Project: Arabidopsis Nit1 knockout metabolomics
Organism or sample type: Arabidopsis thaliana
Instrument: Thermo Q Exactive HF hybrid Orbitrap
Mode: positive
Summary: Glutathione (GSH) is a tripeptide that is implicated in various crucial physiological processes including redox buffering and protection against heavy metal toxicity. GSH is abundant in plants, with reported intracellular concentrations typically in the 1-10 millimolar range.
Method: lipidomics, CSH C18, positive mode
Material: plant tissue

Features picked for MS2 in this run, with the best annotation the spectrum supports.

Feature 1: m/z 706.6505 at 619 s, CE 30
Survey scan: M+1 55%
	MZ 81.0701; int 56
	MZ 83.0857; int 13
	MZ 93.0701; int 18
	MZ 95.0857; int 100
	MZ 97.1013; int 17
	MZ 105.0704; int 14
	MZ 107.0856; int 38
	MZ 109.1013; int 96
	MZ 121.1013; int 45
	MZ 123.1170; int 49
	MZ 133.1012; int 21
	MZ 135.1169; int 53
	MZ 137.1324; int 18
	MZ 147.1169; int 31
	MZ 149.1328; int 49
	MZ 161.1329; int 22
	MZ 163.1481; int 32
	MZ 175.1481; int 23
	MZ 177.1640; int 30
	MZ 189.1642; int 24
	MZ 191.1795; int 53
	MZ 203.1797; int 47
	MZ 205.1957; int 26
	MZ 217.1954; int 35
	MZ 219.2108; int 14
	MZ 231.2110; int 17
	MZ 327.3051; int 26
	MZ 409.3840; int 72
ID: Ion C48H84NO2+, likely [M+NH4]+ of C48H80O2; structure open. Class: Steroids and steroid derivatives. Estimated probability 0.90.
Peaks: 409.3840 = C30H49+ | 327.3051 = C24H39+ | 231.2110 = C17H27+ | 219.2108 = C16H27+ | 217.1954 = C16H25+ | 205.1957 = C15H25+ | 203.1797 = C15H23+ | 191.1795 = C14H23+ | 189.1642 = C14H21+ | 177.1640 = C13H21+ | 175.1481 = C13H19+ | 163.1481 = C12H19+ | 161.1329 = C12H17+ | 149.1328 = C11H17+ | 147.1169 = C11H15+ | 137.1324 = C10H17+ | 133.1012 = C10H13+ | 123.1170 = C9H15+ | 109.1013 = C8H13+ | 107.0856 = C8H11+ | 105.0704 = C8H9+ | 97.1013 = C7H13+ | 95.0857 = C7H11+ | 93.0701 = C7H9+ | 83.0857 = C6H11+ | 81.0701 = C6H9+

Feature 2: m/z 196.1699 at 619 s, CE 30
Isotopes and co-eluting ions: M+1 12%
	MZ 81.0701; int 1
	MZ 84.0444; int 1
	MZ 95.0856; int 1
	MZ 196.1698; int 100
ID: The ion is C12H22NO+. Estimated probability 1.00.
Peaks: 196.1698 = C12H22NO+ precursor | 95.0856 = C7H11+ (C5H11NO lost) | 84.0444 = C4H6NO+ (C8H16 lost) | 81.0701 = C6H9+ (C6H13NO lost)

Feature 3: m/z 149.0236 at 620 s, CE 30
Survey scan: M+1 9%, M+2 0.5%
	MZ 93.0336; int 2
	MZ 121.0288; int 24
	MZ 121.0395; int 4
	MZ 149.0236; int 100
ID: The ion is C8H5O3+. Estimated probability 1.00.
Peaks: 149.0236 = C8H5O3+ precursor | 121.0288 = C7H5O2+ (CO lost) | 93.0336 = C6H5O+ (C2O2 lost)

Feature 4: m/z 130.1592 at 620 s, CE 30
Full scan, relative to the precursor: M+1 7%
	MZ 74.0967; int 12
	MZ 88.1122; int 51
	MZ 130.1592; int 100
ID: The ion is C8H20N+. Estimated probability 1.00.
Peaks: 130.1592 = C8H20N+ precursor | 88.1122 = C5H14N+ (C3H6 lost) | 74.0967 = C4H12N+ (C4H8 lost)

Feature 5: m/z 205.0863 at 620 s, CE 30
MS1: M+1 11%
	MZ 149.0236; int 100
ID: The ion is C12H13O3+. Estimated probability 0.96.
Peaks: 149.0236 = C8H5O3+ (C4H8 lost)

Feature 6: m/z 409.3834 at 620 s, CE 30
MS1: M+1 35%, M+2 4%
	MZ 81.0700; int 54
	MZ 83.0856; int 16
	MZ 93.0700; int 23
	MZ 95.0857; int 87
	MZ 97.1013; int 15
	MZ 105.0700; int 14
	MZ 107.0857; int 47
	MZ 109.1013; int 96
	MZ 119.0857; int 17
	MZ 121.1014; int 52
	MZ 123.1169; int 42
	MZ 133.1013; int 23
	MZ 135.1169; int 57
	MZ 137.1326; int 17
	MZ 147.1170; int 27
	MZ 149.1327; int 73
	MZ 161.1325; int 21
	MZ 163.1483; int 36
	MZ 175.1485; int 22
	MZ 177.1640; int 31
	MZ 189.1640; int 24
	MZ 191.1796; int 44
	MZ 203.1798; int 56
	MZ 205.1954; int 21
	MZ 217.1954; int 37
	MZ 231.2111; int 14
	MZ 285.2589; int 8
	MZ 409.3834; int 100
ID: The ion is C30H49+. Estimated probability 1.00.
Peaks: 409.3834 = C30H49+ precursor | 285.2589 = C21H33+ (C9H16 lost) | 231.2111 = C17H27+ (C13H22 lost) | 217.1954 = C16H25+ (C14H24 lost) | 205.1954 = C15H25+ | 203.1798 = C15H23+ | 191.1796 = C14H23+ | 189.1640 = C14H21+ | 177.1640 = C13H21+ | 175.1485 = C13H19+ | 163.1483 = C12H19+ | 161.1325 = C12H17+ | 149.1327 = C11H17+ | 147.1170 = C11H15+ | 137.1326 = C10H17+ | 133.1013 = C10H13+ | 123.1169 = C9H15+ | 119.0857 = C9H11+ | 109.1013 = C8H13+ | 107.0857 = C8H11+ | 105.0700 = C8H9+ | 97.1013 = C7H13+ | 95.0857 = C7H11+ | 93.0700 = C7H9+ | 83.0856 = C6H11+ | 81.0700 = C6H9+

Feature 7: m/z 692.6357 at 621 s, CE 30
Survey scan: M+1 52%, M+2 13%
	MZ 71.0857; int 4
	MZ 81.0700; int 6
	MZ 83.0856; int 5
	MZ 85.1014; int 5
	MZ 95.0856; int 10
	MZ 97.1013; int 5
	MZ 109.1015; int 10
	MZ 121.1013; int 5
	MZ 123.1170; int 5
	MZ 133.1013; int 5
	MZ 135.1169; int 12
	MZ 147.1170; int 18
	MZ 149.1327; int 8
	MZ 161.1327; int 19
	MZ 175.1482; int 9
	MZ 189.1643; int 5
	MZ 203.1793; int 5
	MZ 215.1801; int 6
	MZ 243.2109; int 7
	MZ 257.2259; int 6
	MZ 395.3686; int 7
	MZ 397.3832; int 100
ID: Ion C47H82NO2+, likely [M+NH4]+ of C47H78O2; structure open. Estimated probability 0.99.
Structure candidates for C47H78O2 [M+NH4]+, most likely first: 0.48 CCCCCC=CCC=CCC=CCCCCC(=O)OC1CCC2(C)C(=CCC3C2CCC2(C)C(C(C)CCC(CC)C(C)C)CCC32)C1 | 0.52 none of these
Peaks: 397.3832 = C29H49+ | 395.3686 = C29H47+ | 257.2259 = C19H29+ | 243.2109 = C18H27+ | 215.1801 = C16H23+ | 203.1793 = C15H23+ | 189.1643 = C14H21+ | 175.1482 = C13H19+ | 161.1327 = C12H17+ | 149.1327 = C11H17+ | 147.1170 = C11H15+ | 133.1013 = C10H13+ | 123.1170 = C9H15+ | 109.1015 = C8H13+ | 97.1013 = C7H13+ | 95.0856 = C7H11+ | 85.1014 = C6H13+ | 83.0856 = C6H11+ | 81.0700 = C6H9+ | 71.0857 = C5H11+

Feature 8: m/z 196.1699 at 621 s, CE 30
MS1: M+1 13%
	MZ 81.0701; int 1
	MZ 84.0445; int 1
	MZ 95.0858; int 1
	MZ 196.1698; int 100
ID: The ion is C12H22NO+. Estimated probability 1.00.
Peaks: 196.1698 = C12H22NO+ precursor | 95.0858 = C7H11+ (C5H11NO lost) | 84.0445 = C4H6NO+ (C8H16 lost) | 81.0701 = C6H9+ (C6H13NO lost)

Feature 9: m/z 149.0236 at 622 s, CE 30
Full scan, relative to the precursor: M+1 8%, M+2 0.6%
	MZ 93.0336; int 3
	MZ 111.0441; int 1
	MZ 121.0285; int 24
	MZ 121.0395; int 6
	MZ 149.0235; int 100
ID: The ion is C8H5O3+. Estimated probability 1.00.
Peaks: 149.0235 = C8H5O3+ precursor | 121.0285 = C7H5O2+ (CO lost) | 93.0336 = C6H5O+ (C2O2 lost)

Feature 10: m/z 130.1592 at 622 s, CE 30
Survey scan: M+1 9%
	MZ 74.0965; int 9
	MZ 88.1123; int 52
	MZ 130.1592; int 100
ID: The ion is C8H20N+. Class: Organonitrogen compounds. Estimated probability 1.00.
Peaks: 130.1592 = C8H20N+ precursor | 88.1123 = C5H14N+ (C3H6 lost) | 74.0965 = C4H12N+ (C4H8 lost)

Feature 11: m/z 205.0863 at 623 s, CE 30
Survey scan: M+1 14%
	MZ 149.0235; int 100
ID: The ion is C12H13O3+. Estimated probability 1.00.
Peaks: 149.0235 = C8H5O3+ (C4H8 lost)

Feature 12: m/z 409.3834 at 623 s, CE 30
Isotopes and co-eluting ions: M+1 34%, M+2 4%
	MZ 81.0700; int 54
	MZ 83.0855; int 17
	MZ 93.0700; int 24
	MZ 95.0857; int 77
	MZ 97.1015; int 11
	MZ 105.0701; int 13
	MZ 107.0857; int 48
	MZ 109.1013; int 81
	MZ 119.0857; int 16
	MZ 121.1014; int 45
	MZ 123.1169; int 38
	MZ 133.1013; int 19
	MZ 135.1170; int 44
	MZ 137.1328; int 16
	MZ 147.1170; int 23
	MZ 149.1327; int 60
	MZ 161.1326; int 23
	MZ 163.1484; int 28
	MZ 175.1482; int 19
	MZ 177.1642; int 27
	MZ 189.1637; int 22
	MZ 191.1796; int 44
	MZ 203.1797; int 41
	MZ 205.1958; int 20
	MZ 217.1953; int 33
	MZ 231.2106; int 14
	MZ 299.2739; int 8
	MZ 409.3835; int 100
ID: The ion is C30H49+. Estimated probability 1.00.
Peaks: 409.3835 = C30H49+ precursor | 299.2739 = C22H35+ (C8H14 lost) | 231.2106 = C17H27+ (C13H22 lost) | 217.1953 = C16H25+ (C14H24 lost) | 205.1958 = C15H25+ | 203.1797 = C15H23+ | 191.1796 = C14H23+ | 189.1637 = C14H21+ | 177.1642 = C13H21+ | 175.1482 = C13H19+ | 163.1484 = C12H19+ | 161.1326 = C12H17+ | 149.1327 = C11H17+ | 147.1170 = C11H15+ | 137.1328 = C10H17+ | 133.1013 = C10H13+ | 123.1169 = C9H15+ | 119.0857 = C9H11+ | 109.1013 = C8H13+ | 107.0857 = C8H11+ | 105.0701 = C8H9+ | 97.1015 = C7H13+ | 95.0857 = C7H11+ | 93.0700 = C7H9+ | 83.0855 = C6H11+ | 81.0700 = C6H9+

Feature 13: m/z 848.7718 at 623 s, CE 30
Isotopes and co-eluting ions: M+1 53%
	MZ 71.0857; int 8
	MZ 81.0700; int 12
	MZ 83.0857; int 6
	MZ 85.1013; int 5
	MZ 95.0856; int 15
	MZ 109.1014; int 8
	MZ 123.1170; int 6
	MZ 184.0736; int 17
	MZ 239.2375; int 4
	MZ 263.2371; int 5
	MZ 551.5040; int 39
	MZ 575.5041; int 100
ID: Level 3: TG 50:2 | C53H98O6 | [M+NH4]+.
Peaks: 575.5041 = C37H67O4+ | 551.5040 = C35H67O4+ | 263.2371 = C18H31O+ | 239.2375 = C16H31O+ | 123.1170 = C9H15+ | 109.1014 = C8H13+ | 95.0856 = C7H11+ | 85.1013 = C6H13+ | 83.0857 = C6H11+ | 81.0700 = C6H9+ | 71.0857 = C5H11+

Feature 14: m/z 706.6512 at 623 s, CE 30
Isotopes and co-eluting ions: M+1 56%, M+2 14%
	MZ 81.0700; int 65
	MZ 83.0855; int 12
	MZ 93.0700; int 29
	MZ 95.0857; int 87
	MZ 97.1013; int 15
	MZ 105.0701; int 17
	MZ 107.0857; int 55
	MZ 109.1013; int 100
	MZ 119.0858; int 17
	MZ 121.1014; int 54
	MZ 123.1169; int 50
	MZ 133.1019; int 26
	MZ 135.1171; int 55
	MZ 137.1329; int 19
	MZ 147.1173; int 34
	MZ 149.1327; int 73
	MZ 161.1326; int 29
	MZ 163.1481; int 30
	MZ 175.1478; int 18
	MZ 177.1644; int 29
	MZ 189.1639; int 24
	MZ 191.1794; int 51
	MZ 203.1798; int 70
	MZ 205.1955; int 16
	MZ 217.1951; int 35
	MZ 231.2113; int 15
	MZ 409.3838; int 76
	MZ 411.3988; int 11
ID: Ion C48H84NO2+, likely [M+NH4]+ of C48H80O2; structure open. Estimated probability 0.98.
Structure candidates for C48H80O2 [M+NH4]+, most likely first: 0.23 CCCCCC=CCC=CCCCCCCCC(=O)OC1CCC2(C)C3=C(CCC2C1(C)C)C1(C)CCC(C(C)CCC=C(C)C)C1(C)CC3 | 0.10 C=C(C)C1CCC2(C)CCC3(C)C(CCC4C5(C)CCC(OC(=O)CCCCCCCC=CCC=CCCCCC)C(C)(C)C5CCC43C)C12 | 0.67 none of these
Peaks: 411.3988 = C30H51+ | 409.3838 = C30H49+ | 231.2113 = C17H27+ | 217.1951 = C16H25+ | 205.1955 = C15H25+ | 203.1798 = C15H23+ | 191.1794 = C14H23+ | 189.1639 = C14H21+ | 177.1644 = C13H21+ | 175.1478 = C13H19+ | 163.1481 = C12H19+ | 161.1326 = C12H17+ | 149.1327 = C11H17+ | 147.1173 = C11H15+ | 137.1329 = C10H17+ | 133.1019 = C10H13+ | 123.1169 = C9H15+ | 119.0858 = C9H11+ | 109.1013 = C8H13+ | 107.0857 = C8H11+ | 105.0701 = C8H9+ | 97.1013 = C7H13+ | 95.0857 = C7H11+ | 93.0700 = C7H9+ | 83.0855 = C6H11+ | 81.0700 = C6H9+

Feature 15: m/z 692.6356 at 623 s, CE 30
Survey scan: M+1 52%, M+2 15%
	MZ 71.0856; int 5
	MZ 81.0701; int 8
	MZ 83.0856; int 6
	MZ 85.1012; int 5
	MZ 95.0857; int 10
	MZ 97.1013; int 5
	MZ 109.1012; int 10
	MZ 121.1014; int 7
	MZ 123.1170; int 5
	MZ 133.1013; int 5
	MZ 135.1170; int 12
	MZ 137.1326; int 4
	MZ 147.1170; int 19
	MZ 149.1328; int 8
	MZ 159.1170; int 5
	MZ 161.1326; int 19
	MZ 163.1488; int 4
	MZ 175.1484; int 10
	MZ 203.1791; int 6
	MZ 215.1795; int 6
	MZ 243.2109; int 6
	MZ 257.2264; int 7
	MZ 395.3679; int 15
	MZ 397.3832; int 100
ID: Ion C47H82NO2+, likely [M+NH4]+ of C47H78O2; structure open. Estimated probability 0.99.
Structure candidates for C47H78O2 [M+NH4]+, most likely first: 0.48 CCCCCC=CCC=CCC=CCCCCC(=O)OC1CCC2(C)C(=CCC3C2CCC2(C)C(C(C)CCC(CC)C(C)C)CCC32)C1 | 0.52 none of these
Peaks: 397.3832 = C29H49+ | 395.3679 = C29H47+ | 257.2264 = C19H29+ | 243.2109 = C18H27+ | 215.1795 = C16H23+ | 203.1791 = C15H23+ | 175.1484 = C13H19+ | 163.1488 = C12H19+ | 161.1326 = C12H17+ | 159.1170 = C12H15+ | 149.1328 = C11H17+ | 147.1170 = C11H15+ | 137.1326 = C10H17+ | 133.1013 = C10H13+ | 123.1170 = C9H15+ | 109.1012 = C8H13+ | 97.1013 = C7H13+ | 95.0857 = C7H11+ | 85.1012 = C6H13+ | 83.0856 = C6H11+ | 81.0701 = C6H9+ | 71.0856 = C5H11+

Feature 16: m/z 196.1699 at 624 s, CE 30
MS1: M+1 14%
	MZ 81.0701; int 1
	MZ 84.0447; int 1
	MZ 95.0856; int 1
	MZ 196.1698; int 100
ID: The ion is C12H22NO+. Estimated probability 1.00.
Peaks: 196.1698 = C12H22NO+ precursor | 95.0856 = C7H11+ (C5H11NO lost) | 84.0447 = C4H6NO+ (C8H16 lost) | 81.0701 = C6H9+ (C6H13NO lost)

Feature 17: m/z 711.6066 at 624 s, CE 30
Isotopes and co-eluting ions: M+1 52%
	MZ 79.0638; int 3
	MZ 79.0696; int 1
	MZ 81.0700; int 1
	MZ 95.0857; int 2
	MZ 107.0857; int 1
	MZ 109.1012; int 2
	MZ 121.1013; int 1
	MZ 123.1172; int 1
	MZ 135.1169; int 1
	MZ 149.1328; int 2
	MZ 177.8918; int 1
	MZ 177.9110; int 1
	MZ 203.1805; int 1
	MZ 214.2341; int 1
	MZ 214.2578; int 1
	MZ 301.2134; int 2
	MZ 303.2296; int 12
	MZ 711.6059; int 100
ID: Ion C48H80NaO2+, likely [M+Na]+ of C48H80O2; structure open. Another ion of the same compound would help confirm this. Estimated probability 0.91.
Peaks: 711.6059 = C48H80NaO2+ precursor | 303.2296 = C18H32NaO2+ | 301.2134 = C18H30NaO2+ | 203.1805 = C15H23+ | 149.1328 = C11H17+ | 123.1172 = C9H15+ | 109.1012 = C8H13+ | 107.0857 = C8H11+ | 95.0857 = C7H11+ | 81.0700 = C6H9+

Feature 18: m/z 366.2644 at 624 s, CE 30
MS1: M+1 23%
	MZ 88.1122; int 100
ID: The ion is C21H36NO4+. Estimated probability 0.92.
Peaks: 88.1122 = C5H14N+

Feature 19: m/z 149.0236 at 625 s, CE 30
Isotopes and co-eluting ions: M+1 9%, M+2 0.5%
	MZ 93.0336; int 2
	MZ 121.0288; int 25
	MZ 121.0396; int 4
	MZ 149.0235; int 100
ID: The ion is C8H5O3+. Estimated probability 1.00.
Peaks: 149.0235 = C8H5O3+ precursor | 121.0288 = C7H5O2+ (CO lost) | 93.0336 = C6H5O+ (C2O2 lost)

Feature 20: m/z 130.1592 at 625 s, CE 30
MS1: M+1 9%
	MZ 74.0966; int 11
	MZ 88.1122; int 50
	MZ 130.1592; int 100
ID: The ion is C8H20N+. Estimated probability 1.00.
Peaks: 130.1592 = C8H20N+ precursor | 88.1122 = C5H14N+ (C3H6 lost) | 74.0966 = C4H12N+ (C4H8 lost)

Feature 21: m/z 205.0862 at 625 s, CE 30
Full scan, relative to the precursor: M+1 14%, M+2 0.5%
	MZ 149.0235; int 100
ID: The ion is C12H13O3+. Estimated probability 1.00.
Structure candidates for C12H14O4 [M+H-H2O]+, most likely first: 0.10 Monobutyl phthalate, CCCCOC(=O)c1ccccc1C(=O)O | 0.90 none of these
Peaks: 149.0235 = C8H5O3+ (C4H8 lost)

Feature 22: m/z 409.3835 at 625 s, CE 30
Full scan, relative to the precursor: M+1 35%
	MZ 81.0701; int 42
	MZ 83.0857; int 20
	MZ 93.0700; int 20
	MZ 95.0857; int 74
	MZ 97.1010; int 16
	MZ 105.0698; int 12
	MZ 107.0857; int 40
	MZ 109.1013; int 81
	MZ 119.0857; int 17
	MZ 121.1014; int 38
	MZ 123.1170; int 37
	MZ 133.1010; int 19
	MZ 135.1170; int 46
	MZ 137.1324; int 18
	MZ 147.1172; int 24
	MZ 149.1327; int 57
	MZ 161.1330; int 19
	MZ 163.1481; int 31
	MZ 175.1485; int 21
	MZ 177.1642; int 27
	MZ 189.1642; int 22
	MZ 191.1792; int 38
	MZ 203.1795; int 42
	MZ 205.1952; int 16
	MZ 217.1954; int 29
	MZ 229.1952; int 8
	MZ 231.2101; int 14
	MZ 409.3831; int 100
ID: The ion is C30H49+. Estimated probability 1.00.
Peaks: 409.3831 = C30H49+ precursor | 231.2101 = C17H27+ (C13H22 lost) | 229.1952 = C17H25+ (C13H24 lost) | 217.1954 = C16H25+ (C14H24 lost) | 205.1952 = C15H25+ | 203.1795 = C15H23+ | 191.1792 = C14H23+ | 189.1642 = C14H21+ | 177.1642 = C13H21+ | 175.1485 = C13H19+ | 163.1481 = C12H19+ | 161.1330 = C12H17+ | 149.1327 = C11H17+ | 147.1172 = C11H15+ | 137.1324 = C10H17+ | 133.1010 = C10H13+ | 123.1170 = C9H15+ | 119.0857 = C9H11+ | 109.1013 = C8H13+ | 107.0857 = C8H11+ | 105.0698 = C8H9+ | 97.1010 = C7H13+ | 95.0857 = C7H11+ | 93.0700 = C7H9+ | 83.0857 = C6H11+ | 81.0701 = C6H9+
